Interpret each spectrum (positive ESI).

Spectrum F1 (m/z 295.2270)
81.070 21 C6H9+
93.070 22 C7H9+
105.070 20 C8H9+
107.086 36 C8H11+
119.086 20 C9H11+
131.086 24 C10H11+
133.101 21 C10H13+
149.096 23 C10H13O+
277.217 39 C18H29O2+ (loss of H2O)
295.226 100 C18H31O3+ precursor
Ion formula C18H31O3+; adduct and structure open. Elutes at 502 s.

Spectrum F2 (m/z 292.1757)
83.049 4 C5H7O+
97.065 3
111.044 27 C6H7O2+
115.075 100 C6H11O2+
129.055 11 C6H9O3+
143.070 20 C7H11O3+
161.081 18 C7H13O4+
215.128 3
261.133 5 C12H21O6+ (loss of CH5N)
Ion formula C13H26NO6+; adduct and structure open. Elutes at 489 s.

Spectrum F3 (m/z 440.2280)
285.149 45
313.144 47 C19H21O4+
327.159 58 C20H23O4+
345.170 78 C20H25O5+ (loss of C2H9NO3)
359.186 53 C21H27O5+ (loss of CH7NO3)
373.165 76 C21H25O6+ (loss of CH9NO2)
387.178 53
391.178 72
405.192 100 C22H29O7+ (loss of H2O + NH3)
423.207 58
Ion C22H34NO8+, likely [M+NH4]+ of C22H30O8; structure open. Elutes at 482 s.

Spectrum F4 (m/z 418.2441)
83.049 7 C5H7O+
101.060 22 C5H9O2+
111.044 49 C6H7O2+
129.055 57 C6H9O3+
147.065 31 C6H11O4+
183.102 25 C10H15O3+
201.112 100 C10H17O4+
255.160 6 C14H23O4+
329.159 11 C16H25O7+ (loss of C4H11NO)
401.219 29
Ion formula C20H36NO8+; adduct and structure open. Elutes at 505 s.

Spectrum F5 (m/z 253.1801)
97.028 46 C5H5O2+
111.044 28 C6H7O2+
119.086 32 C9H11+
123.080 55 C8H11O+
133.101 34 C10H13+
151.076 100 C9H11O2+
159.117 31 C12H15+ (loss of C3H10O3)
192.147 28
221.118 33
221.154 74 C14H21O2+ (loss of CH4O)
Ion formula C15H25O3+; adduct and structure open. Elutes at 491 s.

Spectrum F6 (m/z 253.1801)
119.086 57 C9H11+
133.101 46 C10H13+
147.117 41 C11H15+
157.101 42 C12H13+ (loss of C3H12O3)
159.117 100 C12H15+ (loss of C3H10O3)
173.133 80 C13H17+ (loss of C2H8O3)
177.128 70 C12H17O+ (loss of C3H8O2)
199.148 52 C15H19+ (loss of 3 H2O)
217.159 45 C15H21O+ (loss of 2 H2O)
221.154 86 C14H21O2+ (loss of CH4O)
Ion formula C15H25O3+; adduct and structure open. Elutes at 485 s.

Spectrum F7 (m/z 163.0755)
91.054 2
95.049 5 C6H7O+ (loss of C4H4O)
105.034 100 C7H5O+ (loss of C3H6O)
105.070 3
107.086 2
133.029 4 C8H5O2+ (loss of C2H6)
135.044 3
145.101 2
163.075 35 C10H11O2+ precursor
Ion formula C10H11O2+; adduct and structure open. Possibly formed in the source. Elutes at 464 s.

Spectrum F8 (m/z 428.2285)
97.065 36 C6H9O+
101.060 99 C5H9O2+
102.063 32
115.076 100 C6H11O2+
301.145 34 C18H21O4+
315.160 43 C19H23O4+
333.171 49
361.166 58 C20H25O6+ (loss of CH9NO2)
379.177 54
393.193 50
Ion C21H34NO8+, likely [M+NH4]+ of C21H30O8; structure open. Elutes at 488 s.

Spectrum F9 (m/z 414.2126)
85.029 100 C4H5O2+
99.044 49 C5H7O2+
192.138 64 C12H18NO+
223.115 69
287.129 59
301.145 49
319.155 67
347.150 78 C19H23O6+ (loss of CH9NO2)
365.161 86
379.177 76 C20H27O7+ (loss of H2O + NH3)
Ion formula C20H32NO8+; adduct and structure open. Elutes at 483 s.

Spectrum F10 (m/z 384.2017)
192.138 79 C12H18NO+
193.142 75
271.133 53 C17H19O3+
289.144 68 C17H21O4+ (loss of C2H9NO3)
317.139 59 C18H21O5+ (loss of CH9NO2)
321.170 65 C18H25O5+ (loss of CH5NO2)
335.149 80 C18H23O6+ (loss of CH7NO)
349.165 100 C19H25O6+ (loss of H2O + NH3)
349.202 64
367.175 81 C19H27O7+ (loss of NH3)
Ion formula C19H30NO7+; adduct and structure open. Elutes at 472 s.

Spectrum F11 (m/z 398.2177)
117.055 84 C5H9O3+
285.149 54 C18H21O3+
303.159 74 C18H23O4+ (loss of C2H9NO3)
317.175 55 C19H25O4+ (loss of CH7NO3)
331.154 65 C19H23O5+ (loss of CH9NO2)
345.170 55 C20H25O5+ (loss of 2 H2O + NH3)
349.128 50
349.165 74 C19H25O6+ (loss of CH7NO)
363.181 100 C20H27O6+ (loss of H2O + NH3)
381.192 68 C20H29O7+ (loss of NH3)
Ion C20H32NO7+, likely [M+NH4]+ of C20H28O7; structure open. Elutes at 468 s.

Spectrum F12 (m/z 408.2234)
83.049 100 C5H7O+
87.044 67 C4H7O2+
101.060 99 C5H9O2+
119.070 56 C5H11O3+
155.070 52 C8H11O3+
169.086 21 C9H13O3+
173.081 22 C8H13O4+
187.097 22 C9H15O4+
205.107 37 C9H17O5+
291.144 11 C13H23O7+
Ion C18H34NO9+, likely [M+NH4]+ of C18H30O9; structure open. Elutes at 506 s.

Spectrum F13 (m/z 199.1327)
79.054 11 C6H7+
93.070 19 C7H9+
105.070 21 C8H9+ (loss of C3H10O3)
107.086 96 C8H11+ (loss of C3H8O3)
109.065 27 C7H9O+ (loss of C4H10O2)
121.101 100 C9H13+ (loss of C2H6O3)
131.086 12 C10H11+ (loss of CH8O3)
149.096 86 C10H13O+ (loss of CH6O2)
167.107 23 C10H15O2+ (loss of CH4O)
181.122 21 C11H17O2+ (loss of H2O)
Ion C11H19O3+, likely [M+H]+ of C11H18O3; structure open. Elutes at 473 s.

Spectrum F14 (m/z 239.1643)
97.065 25 C6H9O+
105.034 52 C7H5O+
119.086 29 C9H11+
133.101 26 C10H13+
149.060 23
163.076 28
179.107 32 C11H15O2+ (loss of C3H8O)
193.159 88 C13H21O+ (loss of CH2O2)
221.154 100 C14H21O2+ (loss of H2O)
239.165 43 C14H23O3+ precursor
Ion formula C14H23O3+; adduct and structure open. Elutes at 488 s.

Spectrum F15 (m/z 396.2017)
157.122 27 C9H17O2+
229.143 100 C12H21O4+
301.144 32 C18H21O4+ (loss of C2H9NO3)
315.160 29 C19H23O4+ (loss of CH7NO3)
333.170 34 C19H25O5+ (loss of CH5NO2)
343.191 26
347.149 31 C19H23O6+ (loss of CH7NO)
361.165 59 C20H25O6+ (loss of H2O + NH3)
361.203 38
379.174 55
Ion C20H30NO7+, likely [M+NH4]+ of C20H26O7; structure open. Elutes at 468 s.
Possible structures for C20H26O7 [M+NH4]+ (probability): COC(=O)CC1OC(=O)C=C2C3(C)CCCC(C)(C(C)=O)C3C(O)C3OC213 0.10; other 0.90

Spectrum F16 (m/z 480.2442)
83.049 90 C5H7O+
87.044 87 C4H7O2+
99.044 50 C5H7O2+
101.060 44 C5H9O2+
155.071 100 C8H11O3+
169.086 27 C9H13O3+
173.081 37 C8H13O4+
191.092 23 C8H15O5+
259.117 34
277.128 22 C12H21O7+
Ion C21H38NO11+, likely [M+NH4]+ of C21H34O11; structure open. Elutes at 482 s.

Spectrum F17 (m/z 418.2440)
101.060 22 C5H9O2+
111.044 50 C6H7O2+
129.055 56 C6H9O3+
147.065 28 C6H11O4+
183.102 27 C10H15O3+
201.112 100 C10H17O4+
206.154 12 C13H20NO+
224.165 28 C13H22NO2+
329.160 10 C16H25O7+ (loss of C4H11NO)
401.220 23
Ion formula C20H36NO8+; adduct and structure open. Elutes at 482 s.

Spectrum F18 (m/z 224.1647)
136.076 2
138.091 2
150.091 4 C9H12NO+ (loss of C4H10O)
152.107 4 C9H14NO+ (loss of C4H8O)
163.100 4
164.107 24 C10H14NO+ (loss of C3H8O)
178.122 5 C11H16NO+ (loss of C2H6O)
180.138 2
206.154 77 C13H20NO+ (loss of H2O)
224.165 100 C13H22NO2+ precursor
Ion C13H22NO2+, likely [M+H]+ of C13H21NO2; structure open. Elutes at 501 s.

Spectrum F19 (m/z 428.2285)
192.138 100 C12H18NO+
273.147 39
301.144 45 C18H21O4+
315.159 52 C19H23O4+
319.154 37 C18H23O5+
333.170 61 C19H25O5+ (loss of C2H9NO3)
361.165 64 C20H25O6+ (loss of CH9NO2)
375.180 46 C21H27O6+ (loss of 2 H2O + NH3)
379.178 69
393.192 89 C21H29O7+ (loss of H2O + NH3)
Ion formula C21H34NO8+; adduct and structure open. Elutes at 474 s.

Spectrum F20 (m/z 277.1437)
83.086 37 C6H11+
149.023 59 C8H5O3+
149.060 31 C9H9O2+
157.050 32 C7H9O4+
171.117 30 C13H15+
203.107 30 C13H15O2+ (loss of C3H6O2)
217.123 55 C14H17O2+ (loss of C2H4O2)
245.117 100 C15H17O3+ (loss of CH4O)
259.133 47 C16H19O3+ (loss of H2O)
277.144 81 C16H21O4+ precursor
Ion formula C16H21O4+; adduct and structure open. Elutes at 471 s.

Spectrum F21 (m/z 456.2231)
83.086 43 C6H11+
89.060 100 C4H9O2+
133.086 71 C6H13O3+
283.175 58 C12H27O7+
329.139 44 C19H21O5+
343.154 47 C20H23O5+
361.165 52 C20H25O6+ (loss of C2H9NO3)
389.158 57
407.171 62 C21H27O8+ (loss of CH7NO)
421.181 51
Ion formula C22H34NO9+; adduct and structure open. Elutes at 467 s.

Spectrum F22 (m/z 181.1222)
79.054 14 C6H7+
91.054 4
93.070 24 C7H9+ (loss of C4H8O2)
105.070 22 C8H9+ (loss of C3H8O2)
107.086 100 C8H11+ (loss of C3H6O2)
121.101 90 C9H13+ (loss of C2H4O2)
131.086 6 C10H11+ (loss of CH6O2)
149.096 44 C10H13O+ (loss of CH4O)
163.112 3
181.122 11 C11H17O2+ precursor
Ion formula C11H17O2+; adduct and structure open. Elutes at 474 s.

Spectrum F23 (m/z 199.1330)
93.070 17 C7H9+
105.070 14 C8H9+ (loss of C3H10O3)
107.086 72 C8H11+ (loss of C3H8O3)
109.065 19 C7H9O+ (loss of C4H10O2)
121.101 100 C9H13+ (loss of C2H6O3)
125.096 14 C8H13O+ (loss of C3H6O2)
139.112 14 C9H15O+ (loss of C2H4O2)
149.096 63 C10H13O+ (loss of CH6O2)
167.107 20 C10H15O2+ (loss of CH4O)
181.122 17 C11H17O2+ (loss of H2O)
Ion C11H19O3+, likely [M+H]+ of C11H18O3; structure open. Elutes at 463 s.

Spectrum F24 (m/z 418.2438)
101.060 23 C5H9O2+
111.044 53 C6H7O2+
119.049 9 C8H7O+
129.055 56 C6H9O3+
147.065 32 C6H11O4+
183.102 27 C10H15O3+
192.139 45 C12H18NO+
201.112 100 C10H17O4+
227.147 20
401.219 26
Ion formula C20H36NO8+; adduct and structure open. Elutes at 475 s.

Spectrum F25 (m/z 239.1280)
95.049 5 C6H7O+
105.033 100 C7H5O+
117.055 39 C5H9O3+
149.060 77 C9H9O2+ (loss of C4H10O2)
163.075 13 C10H11O2+ (loss of C3H8O2)
Ion C13H19O4+, likely [M+H]+ of C13H18O4; structure open. Elutes at 463 s.

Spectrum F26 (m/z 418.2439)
83.049 8 C5H7O+
101.060 23 C5H9O2+
111.044 46 C6H7O2+
129.055 56 C6H9O3+
147.065 31 C6H11O4+
165.091 8 C10H13O2+
183.102 33 C10H15O3+
201.112 100 C10H17O4+
329.160 10 C16H25O7+ (loss of C4H11NO)
401.220 26
Ion formula C20H36NO8+; adduct and structure open. Elutes at 469 s.

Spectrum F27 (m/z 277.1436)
81.034 25 C5H5O+
95.049 22 C6H7O+
115.076 24 C6H11O2+
149.060 40 C9H9O2+
150.068 34 C9H10O2+•
177.091 24 C11H13O2+
203.107 22 C13H15O2+ (loss of C3H6O2)
217.123 21 C14H17O2+ (loss of C2H4O2)
245.117 100 C15H17O3+ (loss of CH4O)
277.144 35 C16H21O4+ precursor
Ion formula C16H21O4+; adduct and structure open. Elutes at 465 s.

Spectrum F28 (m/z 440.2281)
313.144 43 C19H21O4+
327.160 57 C20H23O4+
345.170 75 C20H25O5+ (loss of C2H9NO3)
359.186 54 C21H27O5+ (loss of CH7NO3)
373.165 71 C21H25O6+ (loss of CH9NO2)
377.196 45 C21H29O6+ (loss of CH5NO2)
387.179 45 C22H27O6+ (loss of 2 H2O + NH3)
391.176 75 C21H27O7+ (loss of CH7NO)
405.192 100 C22H29O7+ (loss of H2O + NH3)
423.209 51
Ion C22H34NO8+, likely [M+NH4]+ of C22H30O8; structure open. Elutes at 468 s.

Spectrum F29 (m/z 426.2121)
83.086 72 C6H11+
89.060 52 C4H9O2+
101.060 100 C5H9O2+
313.144 27 C19H21O4+
331.154 41 C19H23O5+ (loss of C2H9NO3)
349.166 27 C19H25O6+ (loss of C2H7NO2)
359.149 31 C20H23O6+ (loss of CH9NO2)
377.160 47 C20H25O7+ (loss of CH7NO)
391.172 47
409.186 40 C21H29O8+ (loss of NH3)
Ion C21H32NO8+, likely [M+NH4]+ of C21H28O8; structure open. Elutes at 481 s.

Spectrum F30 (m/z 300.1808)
89.060 6 C4H9O2+
91.054 25 C7H7+
117.091 38 C6H13O2+
119.049 5 C8H7O+
121.065 25 C8H9O+
135.044 4 C8H7O2+
163.076 100 C10H11O2+
186.222 3
207.102 8 C12H15O3+ (loss of C3H11NO2)
251.128 3
Ion formula C15H26NO5+; adduct and structure open. Elutes at 490 s.

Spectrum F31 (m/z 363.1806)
107.086 42 C8H11+
109.065 40 C7H9O+
119.086 46 C9H11+
157.101 46 C12H13+
285.149 63 C18H21O3+ (loss of C2H6O3)
299.164 53 C19H23O3+ (loss of CH2O2 + H2O)
317.175 41 C19H25O4+ (loss of CH2O2)
345.170 79 C20H25O5+ (loss of H2O)
345.207 43
363.180 100 C20H27O6+ precursor
Ion formula C20H27O6+; adduct and structure open. Elutes at 470 s.

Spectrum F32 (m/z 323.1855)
107.086 22 C8H11+
119.086 24 C9H11+
145.101 22 C11H13+
157.101 24 C12H13+
227.143 25 C16H19O+ (loss of C2H8O4)
245.154 55 C16H21O2+ (loss of C2H6O3)
255.138 29 C17H19O2+ (loss of CH8O3)
273.149 100 C17H21O3+ (loss of CH6O2)
305.175 27 C18H25O4+ (loss of H2O)
323.185 27 C18H27O5+ precursor
Ion C18H27O5+, likely [M+H]+ of C18H26O5; structure open. Elutes at 497 s.

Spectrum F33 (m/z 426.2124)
271.133 47
299.128 44 C18H19O4+
313.144 58 C19H21O4+
331.154 85 C19H23O5+ (loss of C2H9NO3)
345.170 49 C20H25O5+ (loss of CH7NO3)
359.149 74 C20H23O6+ (loss of CH9NO2)
363.180 59 C20H27O6+ (loss of CH5NO2)
377.160 88 C20H25O7+ (loss of CH7NO)
391.175 100 C21H27O7+ (loss of H2O + NH3)
409.185 61 C21H29O8+ (loss of NH3)
Ion C21H32NO8+, likely [M+NH4]+ of C21H28O8; structure open. Elutes at 468 s.

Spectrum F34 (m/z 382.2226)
83.084 15
217.123 9 C14H17O2+
273.185 21 C18H25O2+
283.169 9 C19H23O2+ (loss of CH9NO4)
291.195 19 C18H27O3+ (loss of C2H5NO3)
301.180 28 C19H25O3+ (loss of CH7NO3)
319.190 21 C19H27O4+ (loss of CH5NO2)
329.175 9 C20H25O4+ (loss of 2 H2O + NH3)
347.186 100 C20H27O5+ (loss of H2O + NH3)
365.197 57 C20H29O6+ (loss of NH3)
Ion C20H32NO6+, likely [M+NH4]+ of C20H28O6; structure open. Elutes at 490 s.

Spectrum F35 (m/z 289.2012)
81.070 21 C6H9+
95.086 13 C7H11+
99.081 12 C6H11O+
111.044 13 C6H7O2+
113.096 11 C7H13O+
141.091 18 C8H13O2+
177.128 22 C12H17O+
193.159 32 C13H21O+ (loss of C2H8O4)
221.154 100 C14H21O2+ (loss of CH8O3)
253.180 17 C15H25O3+ (loss of 2 H2O)
Ion C15H29O5+, likely [M+H]+ of C15H28O5; structure open. Elutes at 485 s.

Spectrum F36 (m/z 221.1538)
105.070 17 C8H9+
119.086 24 C9H11+
133.101 20 C10H13+ (loss of C4H8O2)
161.096 22 C11H13O+ (loss of C3H8O)
161.133 22 C12H17+ (loss of C2H4O2)
165.091 24 C10H13O2+ (loss of C4H8)
177.128 25 C12H17O+ (loss of C2H4O)
193.159 100 C13H21O+ (loss of CO)
203.143 23 C14H19O+ (loss of H2O)
221.154 87 C14H21O2+ precursor
Ion formula C14H21O2+; adduct and structure open. Elutes at 488 s.

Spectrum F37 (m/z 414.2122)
259.133 57
273.149 53 C17H21O3+
287.128 55 C17H19O4+
301.144 66 C18H21O4+
305.139 50 C17H21O5+
319.154 95 C18H23O5+ (loss of C2H9NO3)
333.170 53 C19H25O5+ (loss of CH7NO3)
347.149 94 C19H23O6+ (loss of CH9NO2)
365.160 100 C19H25O7+ (loss of CH7NO)
379.176 93 C20H27O7+ (loss of H2O + NH3)
Ion C20H32NO8+, likely [M+NH4]+ of C20H28O8; structure open. Elutes at 469 s.

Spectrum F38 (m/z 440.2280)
101.060 73 C5H9O2+
119.085 43 C9H11+
285.149 46
313.144 46 C19H21O4+
327.159 53 C20H23O4+
345.170 68 C20H25O5+ (loss of C2H9NO3)
373.165 77 C21H25O6+ (loss of CH9NO2)
391.176 100 C21H27O7+ (loss of CH7NO)
405.191 99 C22H29O7+ (loss of H2O + NH3)
423.205 53
Ion C22H34NO8+, likely [M+NH4]+ of C22H30O8; structure open. Elutes at 497 s.

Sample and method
Source given for the study: environmental samples
Instrument: Q Exactive
Study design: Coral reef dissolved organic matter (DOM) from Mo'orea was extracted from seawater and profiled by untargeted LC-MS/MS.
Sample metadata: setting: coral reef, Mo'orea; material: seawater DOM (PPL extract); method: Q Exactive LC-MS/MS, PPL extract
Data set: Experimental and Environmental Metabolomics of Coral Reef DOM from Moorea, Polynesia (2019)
